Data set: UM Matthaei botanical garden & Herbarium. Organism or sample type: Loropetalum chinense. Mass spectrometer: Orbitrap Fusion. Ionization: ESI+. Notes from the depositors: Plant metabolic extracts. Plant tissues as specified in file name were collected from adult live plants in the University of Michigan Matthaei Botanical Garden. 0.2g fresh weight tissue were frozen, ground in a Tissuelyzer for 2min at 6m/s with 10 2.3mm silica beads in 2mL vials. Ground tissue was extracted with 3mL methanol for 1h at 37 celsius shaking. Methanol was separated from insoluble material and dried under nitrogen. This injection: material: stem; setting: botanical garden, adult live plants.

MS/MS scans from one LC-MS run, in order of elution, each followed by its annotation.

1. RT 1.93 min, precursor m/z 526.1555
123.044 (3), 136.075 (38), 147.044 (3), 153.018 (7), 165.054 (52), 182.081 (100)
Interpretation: Formula only (level 4): ion C23H28NO13+; adduct uncertain.
Fragment ions: 153.018 = C7H5O4+ | 165.054 = C9H9O3+ | 182.081 = C9H12NO3+

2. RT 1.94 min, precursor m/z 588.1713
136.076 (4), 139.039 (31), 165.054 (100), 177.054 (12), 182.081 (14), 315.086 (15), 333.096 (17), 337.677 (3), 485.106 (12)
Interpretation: The ion is C28H30NO13+.
Fragment ions: 139.039 = C7H7O3+ | 165.054 = C9H9O3+ | 177.054 = C10H9O3+ | 182.081 = C9H12NO3+ | 315.086 = C17H15O6+ | 333.096 = C17H17O7+

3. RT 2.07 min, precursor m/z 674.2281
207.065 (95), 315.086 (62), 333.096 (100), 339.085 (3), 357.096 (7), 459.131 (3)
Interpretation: C29H40NO17+; most likely C29H36O17 as [M+NH4]+. No structure assigned.
Fragment ions: 207.065 = C11H11O4+ | 315.086 = C17H15O6+ | 333.096 = C17H17O7+ | 357.096 = C19H17O7+
Possible structures for C29H36O17 [M+NH4]+ (probability): COc1cc(C2Oc3cc(O)cc(OC4OC(CO)C(O)C(O)C4O)c3C=C2OC2OC(CO)C(O)C(O)C2O)cc(OC)c1O: 11% | COc1cc(C2Oc3cc(OC4OC(CO)C(O)C(O)C4O)cc(O)c3C=C2OC2OC(CO)C(O)C(O)C2O)cc(OC)c1O: 4% | not listed: 85%

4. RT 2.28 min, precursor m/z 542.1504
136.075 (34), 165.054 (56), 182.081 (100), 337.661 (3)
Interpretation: Precursor ion composition C23H28NO14+; no structure assigned.
Fragment ions: 165.054 = C9H9O3+ | 182.081 = C9H12NO3+

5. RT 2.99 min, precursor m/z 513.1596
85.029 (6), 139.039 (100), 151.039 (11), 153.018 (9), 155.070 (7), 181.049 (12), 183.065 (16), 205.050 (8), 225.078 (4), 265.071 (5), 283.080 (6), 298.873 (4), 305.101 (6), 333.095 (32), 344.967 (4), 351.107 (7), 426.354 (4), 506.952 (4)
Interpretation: C23H29O13+; most likely C23H28O13 as [M+H]+. No structure assigned. Likely class: Flavonoids.
Fragment ions: 85.029 = C4H5O2+ | 139.039 = C7H7O3+ | 151.039 = C8H7O3+ | 153.018 = C7H5O4+ | 155.070 = C8H11O3+ | 181.049 = C9H9O4+ | 183.065 = C9H11O4+ | 205.050 = C11H9O4+ | 265.071 = C13H13O6+ | 283.080 = C13H15O7+ | 305.101 = C16H17O6+ | 351.107 = C17H19O8+

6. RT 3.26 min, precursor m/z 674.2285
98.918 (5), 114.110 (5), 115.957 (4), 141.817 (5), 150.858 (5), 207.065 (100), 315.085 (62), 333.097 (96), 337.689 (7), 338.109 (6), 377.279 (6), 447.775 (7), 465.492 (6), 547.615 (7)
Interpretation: C29H40NO17+; most likely C29H36O17 as [M+NH4]+. No structure assigned.
Fragment ions: 207.065 = C11H11O4+ | 315.085 = C17H15O6+ | 333.097 = C17H17O7+ | 338.109 = C12H20NO10+
Possible structures for C29H36O17 [M+NH4]+ (probability): COc1cc(C2Oc3cc(O)cc(OC4OC(CO)C(O)C(O)C4O)c3C=C2OC2OC(CO)C(O)C(O)C2O)cc(OC)c1O: 11% | COc1cc(C2Oc3cc(OC4OC(CO)C(O)C(O)C4O)cc(O)c3C=C2OC2OC(CO)C(O)C(O)C2O)cc(OC)c1O: 4% | not listed: 85%

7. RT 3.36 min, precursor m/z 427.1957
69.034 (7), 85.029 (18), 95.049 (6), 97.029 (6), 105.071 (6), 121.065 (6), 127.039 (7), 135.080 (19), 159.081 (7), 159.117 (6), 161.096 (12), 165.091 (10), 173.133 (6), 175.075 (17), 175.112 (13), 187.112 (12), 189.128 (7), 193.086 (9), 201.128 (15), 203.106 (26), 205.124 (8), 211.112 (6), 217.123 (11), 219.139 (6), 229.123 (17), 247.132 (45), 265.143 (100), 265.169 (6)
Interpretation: C21H31O9+; most likely C21H30O9 as [M+H]+. No structure assigned.
Fragment ions: 69.034 = C4H5O+ | 85.029 = C4H5O2+ | 95.049 = C6H7O+ | 97.029 = C5H5O2+ | 105.071 = C8H9+ | 121.065 = C8H9O+ | 127.039 = C6H7O3+ | 135.080 = C9H11O+ | 159.081 = C11H11O+ | 159.117 = C12H15+ | 161.096 = C11H13O+ | 165.091 = C10H13O2+ | 173.133 = C13H17+ | 175.075 = C11H11O2+ | 175.112 = C12H15O+ | 187.112 = C13H15O+ | 189.128 = C13H17O+ | 193.086 = C11H13O3+ | 201.128 = C14H17O+ | 203.106 = C13H15O2+ | 211.112 = C15H15O+ | 217.123 = C14H17O2+ | 219.139 = C14H19O2+ | 229.123 = C15H17O2+ | 265.143 = C15H21O4+

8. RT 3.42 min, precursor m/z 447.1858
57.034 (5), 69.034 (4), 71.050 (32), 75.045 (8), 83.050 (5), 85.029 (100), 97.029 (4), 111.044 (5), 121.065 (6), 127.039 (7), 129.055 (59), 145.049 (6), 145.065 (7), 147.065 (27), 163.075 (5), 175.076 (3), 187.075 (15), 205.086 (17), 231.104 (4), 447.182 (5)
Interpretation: C20H31O11+; most likely C20H30O11 as [M+H]+. No structure assigned.
Fragment ions: 57.034 = C3H5O+ | 71.050 = C4H7O+ | 75.045 = C3H7O2+ | 83.050 = C5H7O+ | 85.029 = C4H5O2+ | 111.044 = C6H7O2+ | 121.065 = C8H9O+ | 127.039 = C6H7O3+ | 129.055 = C6H9O3+ | 145.049 = C6H9O4+ | 145.065 = C10H9O+ | 147.065 = C6H11O4+ | 163.075 = C10H11O2+ | 187.075 = C12H11O2+ | 205.086 = C12H13O3+ | 447.182 = C20H31O11+ (precursor)

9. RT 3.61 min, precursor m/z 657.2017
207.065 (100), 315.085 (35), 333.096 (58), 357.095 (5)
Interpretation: C29H37O17+; most likely C29H36O17 as [M+H]+. No structure assigned.
Fragment ions: 207.065 = C11H11O4+ | 315.085 = C17H15O6+ | 333.096 = C17H17O7+

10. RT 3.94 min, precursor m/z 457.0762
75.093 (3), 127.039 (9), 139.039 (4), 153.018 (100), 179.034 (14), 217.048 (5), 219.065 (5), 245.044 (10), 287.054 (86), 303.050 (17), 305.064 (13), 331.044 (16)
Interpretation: C22H17O11+; most likely C22H16O11 as [M+H]+. No structure assigned.
Fragment ions: 127.039 = C6H7O3+ | 153.018 = C7H5O4+ | 179.034 = C9H7O4+ | 219.065 = C12H11O4+ | 245.044 = C13H9O5+ | 287.054 = C15H11O6+ | 303.050 = C15H11O7+ | 331.044 = C16H11O8+

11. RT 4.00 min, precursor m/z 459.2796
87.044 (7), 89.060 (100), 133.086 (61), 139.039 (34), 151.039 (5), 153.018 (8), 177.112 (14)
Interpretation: The ion is C20H43O11+. Likely class: Organooxygen compounds.
Fragment ions: 87.044 = C4H7O2+ | 89.060 = C4H9O2+ | 133.086 = C6H13O3+ | 139.039 = C7H7O3+ | 151.039 = C8H7O3+ | 153.018 = C7H5O4+ | 177.112 = C8H17O4+

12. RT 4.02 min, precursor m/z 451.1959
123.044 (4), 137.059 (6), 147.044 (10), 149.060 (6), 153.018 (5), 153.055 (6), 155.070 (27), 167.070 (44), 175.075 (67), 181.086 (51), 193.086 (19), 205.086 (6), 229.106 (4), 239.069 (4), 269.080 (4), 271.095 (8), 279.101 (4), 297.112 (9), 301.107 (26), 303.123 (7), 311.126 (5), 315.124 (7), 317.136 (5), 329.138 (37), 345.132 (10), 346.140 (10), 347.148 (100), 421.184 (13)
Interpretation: C23H31O9+; most likely C23H30O9 as [M+H]+. No structure assigned.
Fragment ions: 123.044 = C7H7O2+ | 137.059 = C8H9O2+ | 147.044 = C9H7O2+ | 149.060 = C9H9O2+ | 153.018 = C7H5O4+ | 153.055 = C8H9O3+ | 155.070 = C8H11O3+ | 167.070 = C9H11O3+ | 175.075 = C11H11O2+ | 181.086 = C10H13O3+ | 193.086 = C11H13O3+ | 205.086 = C12H13O3+ | 229.106 = C11H17O5+ | 239.069 = C15H11O3+ | 301.107 = C17H17O5+ | 303.123 = C17H19O5+ | 315.124 = C18H19O5+ | 329.138 = C19H21O5+ | 346.140 = C19H22O6+• | 347.148 = C19H23O6+

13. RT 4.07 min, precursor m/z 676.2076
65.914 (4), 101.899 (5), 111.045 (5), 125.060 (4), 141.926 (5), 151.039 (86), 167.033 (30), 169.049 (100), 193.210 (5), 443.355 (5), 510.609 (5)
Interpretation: C28H38NO18+; most likely C28H34O18 as [M+NH4]+. No structure assigned.
Fragment ions: 111.045 = C6H7O2+ | 125.060 = C7H9O2+ | 151.039 = C8H7O3+ | 167.033 = C8H7O4+ | 169.049 = C8H9O4+

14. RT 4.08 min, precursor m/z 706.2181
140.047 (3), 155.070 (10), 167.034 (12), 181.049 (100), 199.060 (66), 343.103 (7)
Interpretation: C29H40NO19+; most likely C29H36O19 as [M+NH4]+. No structure assigned. Likely class: Tannins.
Fragment ions: 155.070 = C8H11O3+ | 167.034 = C8H7O4+ | 181.049 = C9H9O4+ | 199.060 = C9H11O5+ | 343.103 = C15H19O9+

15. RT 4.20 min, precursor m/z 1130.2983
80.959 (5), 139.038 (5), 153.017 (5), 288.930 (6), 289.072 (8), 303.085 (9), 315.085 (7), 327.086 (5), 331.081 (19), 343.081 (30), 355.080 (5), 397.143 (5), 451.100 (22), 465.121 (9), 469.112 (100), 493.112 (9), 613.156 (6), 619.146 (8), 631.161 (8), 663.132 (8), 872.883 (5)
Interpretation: No confident match or formula.

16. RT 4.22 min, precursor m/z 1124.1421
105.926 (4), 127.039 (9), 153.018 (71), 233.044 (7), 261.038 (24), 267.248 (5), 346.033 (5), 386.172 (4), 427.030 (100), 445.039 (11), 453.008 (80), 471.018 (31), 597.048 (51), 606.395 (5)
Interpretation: The ion is C48H38NO31+. Likely class: Tannins.
Fragment ions: 127.039 = C6H7O3+ | 153.018 = C7H5O4+ | 233.044 = C12H9O5+ | 261.038 = C13H9O6+ | 427.030 = C20H11O11+ | 445.039 = C20H13O12+ | 471.018 = C21H11O13+

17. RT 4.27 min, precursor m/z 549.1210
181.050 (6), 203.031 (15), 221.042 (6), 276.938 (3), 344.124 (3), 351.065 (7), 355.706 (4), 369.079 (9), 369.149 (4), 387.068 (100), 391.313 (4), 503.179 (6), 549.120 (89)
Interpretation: C23H26NaO14+; most likely C23H26O14 as [M+Na]+. No structure assigned.
Fragment ions: 181.050 = C9H9O4+ | 203.031 = C9H8NaO4+ | 221.042 = C9H10NaO5+ | 369.079 = C14H18NaO10+ | 387.068 = C17H16NaO9+ | 549.120 = C23H26NaO14+ (precursor)
Possible structures for C23H26O14 [M+Na]+ (probability): COc1cc(C(=O)Oc2cc(O)cc(O)c2CC(=O)OC2OC(CO)C(O)C(O)C2O)cc(OC)c1O (in silico): 14% | COc1cc(C(=O)Oc2cc(OC3OC(CO)C(O)C(O)C3O)cc(O)c2CC(=O)O)cc(OC)c1O (in silico): 7% | not listed: 79%

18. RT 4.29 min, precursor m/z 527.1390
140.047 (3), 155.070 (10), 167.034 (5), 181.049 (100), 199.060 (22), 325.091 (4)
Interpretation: The ion is C23H27O14+. Likely class: Tannins.
Fragment ions: 155.070 = C8H11O3+ | 167.034 = C8H7O4+ | 181.049 = C9H9O4+ | 199.060 = C9H11O5+

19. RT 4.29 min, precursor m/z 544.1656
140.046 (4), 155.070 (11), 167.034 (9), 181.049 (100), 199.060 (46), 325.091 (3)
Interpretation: The ion is C23H30NO14+. Likely class: Tannins.
Fragment ions: 155.070 = C8H11O3+ | 167.034 = C8H7O4+ | 181.049 = C9H9O4+ | 199.060 = C9H11O5+

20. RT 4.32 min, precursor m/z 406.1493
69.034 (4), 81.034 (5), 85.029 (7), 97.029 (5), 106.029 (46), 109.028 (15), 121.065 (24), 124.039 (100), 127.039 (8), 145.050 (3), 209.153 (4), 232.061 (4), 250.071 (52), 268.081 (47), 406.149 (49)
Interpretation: The ion is C20H24NO8+. Likely class: Organooxygen compounds.
Fragment ions: 69.034 = C4H5O+ | 81.034 = C5H5O+ | 85.029 = C4H5O2+ | 97.029 = C5H5O2+ | 106.029 = C6H4NO+ | 109.028 = C6H5O2+ | 121.065 = C8H9O+ | 124.039 = C6H6NO2+ | 127.039 = C6H7O3+ | 232.061 = C12H10NO4+ | 250.071 = C12H12NO5+ | 268.081 = C12H14NO6+ | 406.149 = C20H24NO8+ (precursor)

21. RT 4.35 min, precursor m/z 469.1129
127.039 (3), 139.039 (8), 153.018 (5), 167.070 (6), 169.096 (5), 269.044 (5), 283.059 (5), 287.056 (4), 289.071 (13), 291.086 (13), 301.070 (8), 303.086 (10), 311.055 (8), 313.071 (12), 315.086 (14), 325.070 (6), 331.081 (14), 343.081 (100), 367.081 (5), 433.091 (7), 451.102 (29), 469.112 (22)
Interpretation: Best ion formula, uncertain: C24H21O10+.
Fragment ions: 139.039 = C7H7O3+ | 153.018 = C7H5O4+ | 167.070 = C9H11O3+ | 269.044 = C15H9O5+ | 289.071 = C15H13O6+ | 291.086 = C15H15O6+ | 301.070 = C16H13O6+ | 303.086 = C16H15O6+ | 311.055 = C17H11O6+ | 313.071 = C17H13O6+ | 315.086 = C17H15O6+ | 325.070 = C18H13O6+ | 331.081 = C17H15O7+ | 343.081 = C18H15O7+ | 367.081 = C20H15O7+ | 433.091 = C24H17O8+ | 451.102 = C24H19O9+ | 469.112 = C24H21O10+ (precursor)

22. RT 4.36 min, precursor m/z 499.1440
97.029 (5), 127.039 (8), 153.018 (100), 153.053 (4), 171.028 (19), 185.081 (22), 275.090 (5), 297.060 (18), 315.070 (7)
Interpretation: C22H27O13+; most likely C22H26O13 as [M+H]+. No structure assigned. Likely class: Organooxygen compounds.
Fragment ions: 97.029 = C5H5O2+ | 127.039 = C6H7O3+ | 153.018 = C7H5O4+ | 171.028 = C7H7O5+ | 185.081 = C9H13O4+ | 297.060 = C13H13O8+
Possible structures for C22H26O13 [M+H]+ (probability): COc1cc(OC2OC(COC(=O)c3cc(O)c(O)c(O)c3)C(O)C(O)C2O)cc(OC)c1OC: 44% | COc1cc(OC)c(OC2OC(COC(=O)c3cc(O)c(O)c(O)c3)C(O)C(O)C2O)c(OC)c1: 3% | not listed: 53%
